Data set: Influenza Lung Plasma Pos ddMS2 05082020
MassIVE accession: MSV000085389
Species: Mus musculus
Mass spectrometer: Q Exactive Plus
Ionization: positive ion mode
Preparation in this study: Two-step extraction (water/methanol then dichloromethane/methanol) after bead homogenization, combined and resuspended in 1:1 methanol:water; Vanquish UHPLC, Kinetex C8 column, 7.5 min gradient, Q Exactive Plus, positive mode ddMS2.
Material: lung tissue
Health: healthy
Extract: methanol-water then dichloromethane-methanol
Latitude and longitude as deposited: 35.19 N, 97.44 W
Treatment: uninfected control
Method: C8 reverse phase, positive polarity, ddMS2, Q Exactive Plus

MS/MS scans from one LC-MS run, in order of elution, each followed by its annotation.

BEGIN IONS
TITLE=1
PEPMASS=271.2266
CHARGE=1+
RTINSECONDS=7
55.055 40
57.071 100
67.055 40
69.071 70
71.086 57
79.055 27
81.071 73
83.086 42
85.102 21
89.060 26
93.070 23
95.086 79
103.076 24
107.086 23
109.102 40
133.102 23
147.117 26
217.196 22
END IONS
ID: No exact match. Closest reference: MG 12:0 ([M+H-H2O]+ 257.2111), shifted by +14.0157 (+CH2). Ion formula C16H31O3+. Probably one more CH2 (methylated form or homolog); the site is not known. The scaffold is a hypothesis.
Peak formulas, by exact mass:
- 147.117: C11H15+
- 133.102: C10H13+
- 109.102: C8H13+
- 107.086: C8H11+
- 103.076: C5H11O2+
- 95.086: C7H11+
- 93.070: C7H9+
- 85.102: C6H13+
- 83.086: C6H11+
- 81.071: C6H9+
- 79.055: C6H7+
- 71.086: C5H11+
- 69.071: C5H9+
- 67.055: C5H7+
- 57.071: C4H9+
- 55.055: C4H7+

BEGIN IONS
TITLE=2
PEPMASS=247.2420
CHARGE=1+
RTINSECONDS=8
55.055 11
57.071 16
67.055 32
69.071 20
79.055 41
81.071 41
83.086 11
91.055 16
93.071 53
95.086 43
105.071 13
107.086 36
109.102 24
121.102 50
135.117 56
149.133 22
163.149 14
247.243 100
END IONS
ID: Composition C18H31+; not identified further. (p = 1.00).
Peak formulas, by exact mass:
- 247.243: precursor
- 163.149: C12H19+ (loss of C6H12)
- 149.133: C11H17+ (loss of C7H14)
- 135.117: C10H15+
- 121.102: C9H13+
- 109.102: C8H13+
- 107.086: C8H11+
- 105.071: C8H9+
- 95.086: C7H11+
- 93.071: C7H9+
- 91.055: C7H7+
- 83.086: C6H11+
- 81.071: C6H9+
- 79.055: C6H7+
- 69.071: C5H9+
- 67.055: C5H7+
- 57.071: C4H9+
- 55.055: C4H7+

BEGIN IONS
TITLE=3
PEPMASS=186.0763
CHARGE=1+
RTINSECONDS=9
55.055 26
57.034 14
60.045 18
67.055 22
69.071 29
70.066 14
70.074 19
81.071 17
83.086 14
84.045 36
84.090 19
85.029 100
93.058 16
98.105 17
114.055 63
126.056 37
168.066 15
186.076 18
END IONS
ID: Composition C8H12NO4+; not identified further. (p = 0.99).
Peak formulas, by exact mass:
- 186.076: precursor
- 168.066: C8H10NO3+ (loss of H2O)
- 126.056: C6H8NO2+ (loss of C2H4O2)
- 114.055: C5H8NO2+ (loss of C3H4O2)
- 93.058: C6H7N+•
- 85.029: C4H5O2+
- 84.045: C4H6NO+
- 83.086: C6H11+
- 81.071: C6H9+
- 70.066: C4H8N+
- 69.071: C5H9+
- 67.055: C5H7+
- 60.045: C2H6NO+
- 57.034: C3H5O+
- 55.055: C4H7+
